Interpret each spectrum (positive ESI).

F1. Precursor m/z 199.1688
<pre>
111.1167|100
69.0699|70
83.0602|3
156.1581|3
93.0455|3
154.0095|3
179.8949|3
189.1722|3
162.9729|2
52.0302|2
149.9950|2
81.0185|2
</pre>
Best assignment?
Composition C12H23O2+; not identified further. RT = 19.5 min.
Peaks: 69.0699 C5H9+; 111.1167 C8H15+

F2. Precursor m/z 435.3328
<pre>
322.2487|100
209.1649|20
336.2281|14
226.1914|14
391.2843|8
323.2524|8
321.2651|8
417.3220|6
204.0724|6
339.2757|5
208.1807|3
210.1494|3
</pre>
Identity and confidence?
Composition C24H43N4O3+; not identified further. This ion alone may not settle the call. RT = 6.4 min.
Peaks: 209.1649 C12H21N2O+; 226.1914 C12H24N3O+; 321.2651 C18H33N4O+; 322.2487 C18H32N3O2+; 336.2281 C18H30N3O3+; 339.2757 C18H35N4O2+; 417.3220 C24H41N4O2+

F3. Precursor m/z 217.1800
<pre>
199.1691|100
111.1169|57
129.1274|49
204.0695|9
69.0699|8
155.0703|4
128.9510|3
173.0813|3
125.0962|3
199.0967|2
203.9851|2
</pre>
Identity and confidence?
C12H25O3+; most likely C12H24O3 as [M+H]+. No structure assigned. RT = 18.8 min.
Peaks: 69.0699 C5H9+; 111.1169 C8H15+; 129.1274 C8H17O+; 199.1691 C12H23O2+
Structure candidates for C12H24O3 [M+H]+, most likely first: CC(C)C(=O)OCC(C)(C)C(O)C(C)C 10%; 3-hydroxy-2,4,4-trimethylpentyl 2-methylpropanoate, CC(C)C(=O)OCC(C)C(O)C(C)(C)C 3%; something else 87%

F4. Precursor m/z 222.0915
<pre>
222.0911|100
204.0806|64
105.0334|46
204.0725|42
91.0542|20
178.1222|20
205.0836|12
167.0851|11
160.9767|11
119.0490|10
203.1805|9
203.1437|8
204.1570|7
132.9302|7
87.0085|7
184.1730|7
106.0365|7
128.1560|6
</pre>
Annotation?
C15H12NO+; most likely C15H11NO as [M+H]+. No structure assigned. RT = 22.3 min.
Peaks: 91.0542 C7H7+; 105.0334 C7H5O+; 119.0490 C8H7O+; 167.0851 C13H11+; 222.0911 C15H12NO+ (precursor)
Structure candidates for C15H11NO [M+H]+, most likely first: 2,5-Diphenyloxazole, c1ccc(-c2cnc(-c3ccccc3)o2)cc1 19%; something else 81%

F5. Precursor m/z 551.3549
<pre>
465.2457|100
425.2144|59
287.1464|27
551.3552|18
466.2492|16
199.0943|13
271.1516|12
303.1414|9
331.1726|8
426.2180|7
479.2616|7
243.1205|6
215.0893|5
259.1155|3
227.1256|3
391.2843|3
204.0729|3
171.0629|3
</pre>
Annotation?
C29H52NaO8+; most likely C29H52O8 as [M+Na]+. No structure assigned. Class: Benzene and substituted derivatives. RT = 25.7 min.
Peaks: 199.0943 C8H16NaO4+; 215.0893 C8H16NaO5+; 243.1205 C10H20NaO5+; 271.1516 C12H24NaO5+; 287.1464 C12H24NaO6+; 303.1414 C12H24NaO7+; 331.1726 C14H28NaO7+; 425.2144 C20H34NaO8+; 465.2457 C23H38NaO8+; 479.2616 C24H40NaO8+; 551.3552 C29H52NaO8+ (precursor)
Structure candidates for C29H52O8 [M+Na]+, most likely first: CCCCCCC(C)(C)c1ccc(OCCOCCOCCOCCOCCOCCOCCO)cc1 30%; CCC(C)(C)CC(C)(C)c1ccc(OCCOCCOCCOCCOCCOCCOCCO)cc1 (in silico) 6%; something else 64%

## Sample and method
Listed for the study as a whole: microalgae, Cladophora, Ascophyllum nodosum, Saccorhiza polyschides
Instrument: LTQ Orbitrap
Extract: ethyl acetate
Strain: CCAP 66-1A
Material: microalgal culture extract
Dataset: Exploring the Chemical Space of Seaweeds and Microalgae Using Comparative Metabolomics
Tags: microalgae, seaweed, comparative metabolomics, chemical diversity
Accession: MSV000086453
